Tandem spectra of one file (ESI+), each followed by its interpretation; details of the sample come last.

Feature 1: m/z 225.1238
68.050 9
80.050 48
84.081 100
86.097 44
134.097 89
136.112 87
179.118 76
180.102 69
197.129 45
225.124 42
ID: The ion is C11H17N2O3+. Class: Carboxylic acids and derivatives. Confidence 1.00. Elutes at 0.5 min.
Peak assignments: 68.050 C4H6N+ (loss of C7H11NO3) | 80.050 C5H6N+ (loss of C6H11NO3) | 84.081 C5H10N+ (loss of C6H7NO3) | 86.097 C5H12N+ (loss of C6H5NO3) | 134.097 C9H12N+ (loss of C2H5NO3) | 136.112 C9H14N+ (loss of C2H3NO3) | 179.118 C10H15N2O+ (loss of CH2O2) | 180.102 C10H14NO2+ (loss of CH3NO) | 197.129 C10H17N2O2+ (loss of CO) | 225.124 C11H17N2O3+ precursor

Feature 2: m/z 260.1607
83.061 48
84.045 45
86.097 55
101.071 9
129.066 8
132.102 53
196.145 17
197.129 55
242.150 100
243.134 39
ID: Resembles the [M+H]+ spectrum of gamma-Glutamylleucine (CC(C)CC(N=C(O)CCC(N)C(=O)O)C(=O)O, m/z 261.1445); the precursor differs by +HN -O. Formula C11H21N3O4, [M+H]+. The link is tentative. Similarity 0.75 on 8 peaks. Elutes at 0.5 min.
Peak assignments: 83.061 C4H7N2+ (loss of C7H15NO4) | 84.045 C4H6NO+ (loss of C7H16N2O3) | 86.097 C5H12N+ (loss of C6H10N2O4) | 101.071 C4H9N2O+ (loss of C7H13NO3) | 129.066 C5H9N2O2+ (loss of C6H13NO2) | 132.102 C6H14NO2+ (loss of C5H8N2O2) | 197.129 C10H17N2O2+ (loss of CH5NO2) | 242.150 C11H20N3O3+ (loss of H2O) | 243.134 C11H19N2O4+ (loss of NH3)

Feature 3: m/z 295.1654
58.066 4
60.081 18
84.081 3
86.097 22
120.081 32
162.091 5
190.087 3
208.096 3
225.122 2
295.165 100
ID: The ion is C15H23N2O4+. Class: Carboxylic acids and derivatives. Confidence 0.94. Elutes at 0.6 min.
Peak assignments: 58.066 C3H8N+ | 60.081 C3H10N+ | 84.081 C5H10N+ | 86.097 C5H12N+ | 120.081 C8H10N+ (loss of C7H13NO4) | 162.091 C10H12NO+ (loss of C5H11NO3) | 190.087 C11H12NO2+ (loss of C4H11NO2) | 208.096 C11H14NO3+ (loss of C4H9NO) | 295.165 C15H23N2O4+ precursor
Possible structures for C15H23N2O4 [M]+ (probability): CC(C(=O)NC(Cc1ccc(O)cc1)C(=O)O)[N+](C)(C)C (in silico): 0.23 | none of these: 0.77

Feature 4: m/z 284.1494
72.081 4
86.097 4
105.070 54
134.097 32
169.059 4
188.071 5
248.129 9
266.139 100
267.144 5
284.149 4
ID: Likely formula C14H21NO5 ([M+H]+, ion C14H22NO5+). Confidence 0.98. Elutes at 0.6 min.
Peak assignments: 105.070 C8H9+ (loss of C6H13NO5) | 134.097 C9H12N+ (loss of C5H10O5) | 188.071 C11H10NO2+ (loss of C3H12O3) | 248.129 C14H18NO3+ (loss of 2 H2O) | 266.139 C14H20NO4+ (loss of H2O) | 284.149 C14H22NO5+ precursor
Possible structures for C14H21NO5 [M+H]+ (probability): 3,4,5,6-tetrahydroxy-2-(2-phenylethylamino)hexanal, O=CC(NCCc1ccccc1)C(O)C(O)C(O)CO: 0.14 | OCC1OC(O)(CNCCc2ccccc2)C(O)C1O (in silico): 0.05 | OC1COC(O)(CNCCc2ccccc2)C(O)C1O (in silico): 0.05 | OCC1(O)OC(CNCCc2ccccc2)C(O)C1O: 0.03 | none of these: 0.73

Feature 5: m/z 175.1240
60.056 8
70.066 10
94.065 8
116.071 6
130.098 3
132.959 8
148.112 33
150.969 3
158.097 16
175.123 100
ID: The ion is C11H15N2+. Possibly formed in the source. Confidence 0.95. Elutes at 0.6 min.
Peak assignments: 70.066 C4H8N+ (loss of C7H7N) | 94.065 C6H8N+ (loss of C5H7N) | 148.112 C10H14N+ (loss of HCN) | 158.097 C11H12N+ (loss of NH3) | 175.123 C11H15N2+ precursor

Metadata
Organism or sample type: Mus musculus
Acquired on: Q Exactive
Material: stomach
Method: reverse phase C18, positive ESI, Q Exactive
Extract: methanol-water (1:1)
Title: ABX 3D Mouse Plates 1-16
Keywords: 3DMouse
Accession: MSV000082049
